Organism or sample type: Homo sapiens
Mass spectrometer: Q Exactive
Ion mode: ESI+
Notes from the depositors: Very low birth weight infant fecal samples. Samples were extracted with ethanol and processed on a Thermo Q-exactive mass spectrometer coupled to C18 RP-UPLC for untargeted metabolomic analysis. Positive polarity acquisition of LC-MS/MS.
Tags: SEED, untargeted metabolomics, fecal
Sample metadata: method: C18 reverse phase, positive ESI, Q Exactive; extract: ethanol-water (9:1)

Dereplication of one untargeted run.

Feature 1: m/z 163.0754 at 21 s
> (163.0754 330) C10H11O2+ precursor
> (146.9611 45)
> (131.0492 47) C9H7O+ (CH4O lost)
> (128.9509 75)
> (119.9753 46)
> (117.9798 57)
> (116.9721 51)
> (106.0368 78)
> (105.0335 999) C7H5O+ (C3H6O lost)
> (102.9702 93)
> (84.9598 458)
ID: The ion is C10H11O2+. Confidence 0.99.
Candidates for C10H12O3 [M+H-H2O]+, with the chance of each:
- 2-hydroxypropyl benzoate, CC(O)COC(=O)c1ccccc1 6%
- 3-hydroxypropyl benzoate, O=C(OCCCO)c1ccccc1 4%
- something else 90%

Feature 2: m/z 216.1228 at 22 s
> (216.1232 999) C10H18NO4+ precursor
> (199.1156 56)
> (198.1124 442) C10H16NO3+ (H2O lost)
> (183.1212 40)
> (176.9383 29)
> (173.0813 64) C8H13O4+ (C2H5N lost)
> (170.1177 97) C9H16NO2+ (CH2O2 lost)
> (157.1049 41)
> (156.1020 463) C8H14NO2+ (C2H4O2 lost)
> (155.0706 65) C8H11O3+ (C2H7NO lost)
> (146.9613 29)
> (130.0863 169) C6H12NO2+ (C4H6O2 lost)
> (128.9512 48)
> (128.0711 48) C6H10NO2+ (C4H8O2 lost)
> (111.0439 52) C6H7O2+ (C4H11NO2 lost)
> (101.0598 49) C5H9O2+ (C5H9NO2 lost)
> (95.0855 40) C7H11+ (C3H7NO4 lost)
> (87.0441 233) C4H7O2+ (C6H11NO2 lost)
> (84.9598 48)
> (71.0494 30) C4H7O+ (C6H11NO3 lost)
> (70.0655 184) C4H8N+ (C6H10O4 lost)
ID: C10H18NO4+; most likely C10H17NO4 as [M+H]+. No structure assigned. Confidence 0.93.

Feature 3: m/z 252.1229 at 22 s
> (252.1229 999) C13H18NO4+ precursor
> (235.1153 60)
> (234.1124 378) C13H16NO3+ (H2O lost)
> (232.9286 28)
> (220.0964 38) C12H14NO3+ (CH4O lost)
> (193.1055 21)
> (192.1019 100) C11H14NO2+ (C2H4O2 lost)
> (176.1068 26) C11H14NO+ (C2H4O3 lost)
> (165.1105 20)
> (164.1071 107) C10H14NO+ (C3H4O3 lost)
> (84.9597 18)
ID: C13H18NO4+; most likely C13H17NO4 as [M+H]+. No structure assigned. Confidence 0.95.
Candidates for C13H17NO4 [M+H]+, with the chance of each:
- methyl 2-hydroxy-2-(3-morpholin-4-ylphenyl)acetate, COC(=O)C(O)c1cccc(N2CCOCC2)c1 5%
- methyl 2-hydroxy-2-(2-morpholin-4-ylphenyl)acetate, COC(=O)C(O)c1ccccc1N1CCOCC1 5%
- something else 90%

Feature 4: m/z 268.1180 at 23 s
> (268.1177 999) C13H18NO5+ precursor
> (250.1065 252) C13H16NO4+ (H2O lost)
> (236.0925 106) C12H14NO4+ (CH4O lost)
> (224.1286 235) C12H18NO3+ (CO2 lost)
> (222.1131 62) C12H16NO3+ (CH2O2 lost)
> (208.0969 144) C11H14NO3+ (C2H4O2 lost)
> (192.1020 443) C11H14NO2+ (C2H4O3 lost)
> (190.0857 127) C11H12NO2+ (C2H6O3 lost)
> (165.1101 64)
> (164.1071 991) C10H14NO+ (C3H4O4 lost)
> (161.0956 42) C11H13O+ (C2H5NO4 lost)
> (136.0617 176)
> (133.0860 47) C6H13O3+ (C7H5NO2 lost)
> (124.0480 137)
> (105.0337 49) C7H5O+ (C6H13NO4 lost)
> (95.0855 108) C7H11+ (C6H7NO5 lost)
> (93.0699 50) C7H9+ (C6H9NO5 lost)
> (89.0599 70) C4H9O2+ (C9H9NO3 lost)
> (84.9599 47)
> (81.0701 50) C6H9+ (C7H9NO5 lost)
> (73.0287 136) C3H5O2+ (C10H13NO3 lost)
> (56.9652 68)
ID: C13H18NO5+; most likely C13H17NO5 as [M+H]+. No structure assigned. Confidence 0.92.

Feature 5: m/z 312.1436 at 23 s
> (312.1444 999) C15H22NO6+ precursor
> (295.1357 250)
> (294.1327 889) C15H20NO5+ (H2O lost)
> (288.9286 58)
> (280.1178 460) C14H18NO5+ (CH4O lost)
> (276.1222 56) C15H18NO4+ (2 H2O lost)
> (267.1420 45)
> (266.1380 60) C14H20NO4+ (CH2O2 lost)
> (263.1089 53)
> (262.1069 794) C14H16NO4+ (CH6O2 lost)
> (248.9009 57)
> (244.0974 125) C14H14NO3+ (CH8O3 lost)
> (234.1131 270) C13H16NO3+ (C2H6O3 lost)
> (220.0959 40) C12H14NO3+ (C3H8O3 lost)
> (218.1174 42) C13H16NO2+ (C2H6O4 lost)
> (193.1048 51)
> (192.1016 883) C11H14NO2+ (C4H8O4 lost)
> (164.1075 257) C10H14NO+ (C5H8O5 lost)
> (163.0988 129) C10H13NO+•
> (95.0486 41) C6H7O+
> (89.0599 78) C4H9O2+
> (73.0286 142) C3H5O2+
ID: Formula only (level 4): C15H21NO6, [M+H]+.

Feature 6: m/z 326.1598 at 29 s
> (326.1598 999) C16H24NO6+ precursor
> (308.1483 170) C16H22NO5+ (H2O lost)
> (294.1334 65) C15H20NO5+ (CH4O lost)
> (269.2821 41)
> (234.1125 145) C13H16NO3+ (C3H8O3 lost)
> (224.1273 43) C12H18NO3+ (C4H6O3 lost)
> (212.9139 46)
> (193.1056 39)
> (192.1018 377) C11H14NO2+ (C5H10O4 lost)
> (176.8204 40)
> (170.1636 37)
> (133.0857 85) C6H13O3+ (C10H11NO3 lost)
> (98.9842 86)
> (89.0597 85) C4H9O2+
> (87.0442 65) C4H7O2+
> (86.0164 32)
> (82.9354 40)
ID: C16H24NO6+; most likely C16H23NO6 as [M+H]+. No structure assigned. Confidence 0.84.
Candidates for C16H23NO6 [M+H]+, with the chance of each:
- CCCC(=NCC(=O)O)C1=C(O)C(C(=O)OC)C(C)(C)CC1=O 17%
- CCOC(=O)CC1(C(=O)OC)C(C(=O)OC)=C(C)N2CCCC21 12%
- COC(=O)C1=C(C)NC(C)=C(C(=O)OC)C1CCCCC(=O)O 3%
- something else 68%

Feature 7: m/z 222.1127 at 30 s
> (222.1126 999) C12H16NO3+ precursor
> (199.9958 38)
> (195.1213 27)
> (194.1175 194) C11H16NO2+ (CO lost)
> (191.0941 22) C11H13NO2+•
> (190.0860 20) C11H12NO2+ (CH4O lost)
> (178.1227 59) C11H16NO+ (CO2 lost)
> (176.9804 29)
> (164.1065 34) C10H14NO+ (C2H2O2 lost)
> (163.1120 13) C11H15O+ (CHNO2 lost)
> (163.0995 100) C10H13NO+•
> (163.0386 31) C9H7O3+ (C3H9N lost)
> (162.0914 42) C10H12NO+ (C2H4O2 lost)
> (149.0235 23) C8H5O3+ (C4H11N lost)
> (135.1040 42) C9H13N+•
> (135.0441 18) C8H7O2+ (C4H9NO lost)
> (119.0491 63) C8H7O+ (C4H9NO2 lost)
> (91.0540 20) C7H7+ (C5H9NO3 lost)
> (90.9767 166)
> (89.0596 21)
> (73.0287 43) C3H5O2+ (C9H11NO lost)
> (58.0656 57) C3H8N+ (C9H8O3 lost)
ID: The ion is C12H16NO3+. Confidence 0.97.

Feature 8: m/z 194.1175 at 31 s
> (194.1175 999) C11H16NO2+ precursor
> (177.0913 57) C11H13O2+ (NH3 lost)
> (170.9734 112)
> (161.0601 55)
> (149.0963 45) C10H13O+ (CH3NO lost)
> (149.0598 45) C9H9O2+ (C2H7N lost)
> (142.9784 42)
> (141.9700 44)
> (136.0478 57)
> (135.0799 62) C9H11O+ (C2H5NO lost)
> (135.0440 476) C8H7O2+ (C3H9N lost)
> (133.0858 104)
> (133.0646 64) C9H9O+ (C2H7NO lost)
> (121.0649 40) C8H9O+ (C3H7NO lost)
> (109.9583 47)
> (107.0857 23) C8H11+ (C3H5NO2 lost)
> (107.0701 40)
> (107.0491 60) C7H7O+ (C4H9NO lost)
> (105.0699 50) C8H9+ (C3H7NO2 lost)
> (95.0491 55) C6H7O+ (C5H9NO lost)
> (89.0598 452)
> (58.0656 148) C3H8N+ (C8H8O2 lost)
ID: The ion is C11H16NO2+. Confidence 0.93.
Candidates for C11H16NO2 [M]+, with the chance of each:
- (4-carboxyphenyl)methyl-trimethylazanium, C[N+](C)(C)Cc1ccc(C(=O)O)cc1 10%
- something else 90%

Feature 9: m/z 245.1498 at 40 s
> (201.0950 82)
> (200.0917 787) C9H14NO4+ (C2H7N lost)
> (182.0814 97) C9H12NO3+ (C2H9NO lost)
> (155.0899 99)
> (154.0863 999) C8H12NO2+ (C3H9NO2 lost)
> (126.0914 265) C7H12NO+ (C4H9NO3 lost)
ID: The ion is C11H21N2O4+. Confidence 0.99.

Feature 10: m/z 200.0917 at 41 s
> (200.0917 70) C9H14NO4+ precursor
> (158.9614 47)
> (155.0900 98)
> (154.0863 999) C8H12NO2+ (CH2O2 lost)
> (146.9613 61)
> (128.9508 115)
> (127.0949 54)
> (126.0914 718) C7H12NO+ (C2H2O3 lost)
> (98.0601 96) C5H8NO+ (C4H6O3 lost)
> (87.0442 80) C4H7O2+ (C5H7NO2 lost)
> (86.0602 64) C4H8NO+ (C5H6O3 lost)
ID: Best ion formula, uncertain: C9H14NO4+. Confidence 0.80.

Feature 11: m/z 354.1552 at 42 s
> (354.1553 280) C17H24NO7+ precursor
> (337.1489 128)
> (336.1435 516) C17H22NO6+ (H2O lost)
> (318.1332 78) C17H20NO5+ (2 H2O lost)
> (310.1645 168) C16H24NO5+ (CO2 lost)
> (293.1577 75)
> (292.1542 522) C16H22NO4+ (CH2O3 lost)
> (290.1019 102) C15H16NO5+ (C2H8O2 lost)
> (274.1441 69) C16H20NO3+ (CH4O4 lost)
> (272.0919 190) C15H14NO4+ (C2H10O3 lost)
> (264.1589 99) C15H22NO3+ (C2H2O4 lost)
> (246.1128 196) C14H16NO3+ (C3H8O4 lost)
> (218.1176 96) C13H16NO2+ (C4H8O5 lost)
> (194.1082 81)
> (193.1053 604)
> (192.1019 999) C11H14NO2+ (C6H10O5 lost)
> (164.1071 654) C10H14NO+ (C7H10O6 lost)
> (145.0498 254) C6H9O4+
> (129.0545 115) C6H9O3+
> (101.0597 45) C5H9O2+
> (101.0233 148) C4H5O3+
> (73.0287 124) C3H5O2+
ID: C17H24NO7+; most likely C17H23NO7 as [M+H]+. No structure assigned. Confidence 0.97.

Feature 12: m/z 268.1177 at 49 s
> (268.1179 298) C13H18NO5+ precursor
> (251.1102 209)
> (250.1074 999) C13H16NO4+ (H2O lost)
> (222.1127 209) C12H16NO3+ (CH2O2 lost)
> (204.1018 212) C12H14NO2+ (CH2O2 + H2O lost)
> (188.1075 45) C12H14NO+ (CH4O4 lost)
> (178.0866 94) C10H12NO2+ (C3H6O3 lost)
> (176.1069 55) C11H14NO+ (C2H4O4 lost)
> (152.1070 278) C9H14NO+ (C4H4O4 lost)
> (73.0287 63) C3H5O2+ (C10H13NO3 lost)
ID: C13H18NO5+; most likely C13H17NO5 as [M+H]+. No structure assigned. Confidence 0.89.
